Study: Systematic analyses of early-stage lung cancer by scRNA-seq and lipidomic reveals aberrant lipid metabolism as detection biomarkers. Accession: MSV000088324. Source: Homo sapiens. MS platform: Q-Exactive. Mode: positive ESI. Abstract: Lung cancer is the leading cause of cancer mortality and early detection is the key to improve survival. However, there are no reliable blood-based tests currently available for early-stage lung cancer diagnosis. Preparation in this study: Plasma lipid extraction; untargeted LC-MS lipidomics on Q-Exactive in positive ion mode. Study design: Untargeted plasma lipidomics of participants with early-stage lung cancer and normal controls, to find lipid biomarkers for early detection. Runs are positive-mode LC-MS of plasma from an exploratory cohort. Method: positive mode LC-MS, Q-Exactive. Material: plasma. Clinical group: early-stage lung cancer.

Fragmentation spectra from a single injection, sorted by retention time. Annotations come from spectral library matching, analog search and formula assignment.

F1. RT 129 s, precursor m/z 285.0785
above 33% of base peak | 285.0795 [precursor]
8-33% | 154.0422 [C8H9ClN+] / 257.0844 [C15H14ClN2+]
below 8% | 107.0497 [C7H7O+] / 182.0371 [C9H9ClNO+] / 193.0891 / 201.0556 / 222.1155 / 228.0579 [C14H11ClN+] / 267.1232
Which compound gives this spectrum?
Ion C16H14ClN2O+, likely [M+H]+ of C16H13ClN2O; structure open. Class: Benzodiazepines.

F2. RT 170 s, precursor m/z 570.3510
above 33% of base peak | 184.0740
8-33% | 59.0614 / 86.0972 [C5H12N+] / 89.0605 / 125.0004 [C2H6O4P+] / 185.0777
below 8% | 60.0817 / 104.1078 [C5H14NO+] / 186.0784 / 570.3506
Identity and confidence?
Level 3: C30H52NO7P | [M+H]+ | LPC 22:5 or isomer. Class: lysophosphatidylcholine.

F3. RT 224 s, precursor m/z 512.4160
above 33% of base peak | 89.0604 [C4H9O2+] / 133.0863 [C6H13O3+] / 327.2020 [C14H31O8+]
8-33% | 57.0708 [C4H9+] / 59.0613 / 71.0864 [C5H11+] / 85.1019 [C6H13+] / 111.0448 [C6H7O2+] / 129.0551 [C6H9O3+] / 512.4180 [precursor]
Identity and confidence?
Ion C26H58NO8+, likely [M+NH4]+ of C26H54O8; structure open. Class: Organooxygen compounds.
Possible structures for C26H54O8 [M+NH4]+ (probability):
Dodecylheptaglycol, CCCCCCCCCCCCOCCOCCOCCOCCOCCOCCOCCO (0.30)
CCCCCCCCCCC(C)OCCOCCOCCOCCOCCOCCOCCO (in silico) (0.05)
something else (0.65)

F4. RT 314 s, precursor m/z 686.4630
above 33% of base peak | 107.0496 [C7H7O+] / 279.1231 [C15H19O5+] / 413.3077 [C27H41O3+] / 445.1865 [C24H29O8+]
8-33% | 83.0499 [C5H7O+] / 101.0411 / 198.9926 / 219.1746 [C15H23O+] / 331.0865 / 501.2495 [C28H37O8+]
What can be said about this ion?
Ion C40H64NO8+, likely [M+NH4]+ of C40H60O8; structure open. Class: Benzene and substituted derivatives.
Possible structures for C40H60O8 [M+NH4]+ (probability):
CC(C)(C)c1cc(CCC(=O)OCC2(COC(=O)CCc3cc(C(C)(C)C)c(O)c(C(C)(C)C)c3)COCOC2)cc(C(C)(C)C)c1O (in silico) (0.19)
CC(COC=O)(COC(=O)CCc1cc(C(C)(C)C)c(O)c(C(C)(C)C)c1)COC(=O)CCc1cc(C(C)(C)C)c(O)c(C(C)(C)C)c1 (0.04)
something else (0.77)

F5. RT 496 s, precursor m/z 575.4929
above 33% of base peak | 558.4650 [C34H60N3O3+]
8-33% | 91.9312 / 209.1293 [C11H17N2O2+] / 218.1293 [C12H16N3O+] / 292.2021 [C16H26N3O2+] / 559.4662
below 8% | 59.0612 [C2H7N2+] / 62.0520 / 73.0292 [C3H5O2+] / 208.1454 [C11H18N3O+]
What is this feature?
Ion C34H63N4O3+, likely [M+NH4]+ of C34H59N3O3; structure open.
Possible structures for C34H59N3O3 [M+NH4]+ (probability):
CCCCCCCCCCCCCCCCCC(=O)Nc1cc(NC(=O)C(C)(C)C)cc(NC(=O)C(C)(C)C)c1 (in silico) (0.17)
something else (0.83)

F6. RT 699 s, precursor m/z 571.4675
above 33% of base peak | 59.0613 [C2H7N2+]
8-33% | 89.0605 / 91.9292
below 8% | 73.0292 / 88.1128 [C5H14N+] / 133.0862 / 371.2277
Annotation?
The ion is C32H63N2O6+. Another ion of the same compound would help confirm this.

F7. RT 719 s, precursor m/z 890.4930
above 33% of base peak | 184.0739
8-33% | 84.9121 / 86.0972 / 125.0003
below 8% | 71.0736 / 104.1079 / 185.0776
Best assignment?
Not annotated.

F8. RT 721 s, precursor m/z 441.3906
above 33% of base peak | 57.0709 [C4H9+] / 59.0614 / 71.0864 [C5H11+] / 85.1017 [C6H13+] / 101.0604 [C5H9O2+] / 111.0447 [C6H7O2+] / 129.0552 [C6H9O3+] / 147.0652 [C6H11O4+]
8-33% | 83.0500 [C5H7O+] / 311.2582 [C19H35O3+]
Best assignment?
Ion C27H53O4+, likely [M+H]+ of C27H52O4; structure open. Class: Fatty Acyls.
Possible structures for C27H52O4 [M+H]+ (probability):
CCCCCCCCCCCCCOC(=O)CCCCC(=O)OCCCCCCCC (in silico) (0.14)
something else (0.86)

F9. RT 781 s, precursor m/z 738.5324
above 33% of base peak | 86.0973 / 184.0738 / 236.1497 [C10H22NO5+] / 361.2748 [C23H37O3+] / 500.3968 [C28H54NO6+]
8-33% | 67.0552 [C5H7+] / 91.9313 / 95.0863 [C7H11+] / 185.0777 / 378.2764
What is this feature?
Lipid: DGTS 35:8 (C45H71NO7, [M+H]+).

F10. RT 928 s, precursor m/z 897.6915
above 33% of base peak | 81.0706 [C6H9+] / 95.0862 [C7H11+] / 159.1172 [C12H15+] / 367.3364 / 399.3627 / 400.3660 / 897.6949 [precursor]
8-33% | 109.1018 [C8H13+] / 368.3394 / 403.3138
Identity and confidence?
Best ion formula, uncertain: C57H94NaO6+.

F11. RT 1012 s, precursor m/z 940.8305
above 33% of base peak | 67.0551 [C5H7+] / 79.0552 [C6H7+] / 80.9489 / 81.0707 [C6H9+] / 91.0550 [C7H7+] / 95.0863 [C7H11+] / 203.1804 [C15H23+] / 619.5675 [C40H75O4+]
8-33% | 69.0707 [C5H9+] / 93.0707 [C7H9+]
Annotation?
triacylglycerol; TG 57:5; C60H106O6; [M+NH4]+.

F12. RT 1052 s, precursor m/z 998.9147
above 33% of base peak | 81.0708 [C6H9+] / 95.0863 [C7H11+] / 599.5043 [C39H67O4+] / 701.6466 [C46H85O4+]
8-33% | 83.0861 [C6H11+] / 91.9299 / 93.0705 [C7H9+] / 109.1019 [C8H13+] / 600.5127 / 702.6447 [C45H84NO4+]
Annotation?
The ion is C64H120NO6+. Class: Glycerolipids.

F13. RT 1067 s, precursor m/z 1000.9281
above 33% of base peak | 81.0707 [C6H9+] / 91.9303 / 95.0862 [C7H11+] / 601.5211 [C39H69O4+] / 701.6445 [C46H85O4+] / 703.6630 [C46H87O4+]
8-33% | 83.0864 [C6H11+] / 93.0704 [C7H9+] / 97.1017 [C7H13+] / 109.1021 [C8H13+]
Annotation?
The ion is C64H122NO6+. Class: Glycerolipids.
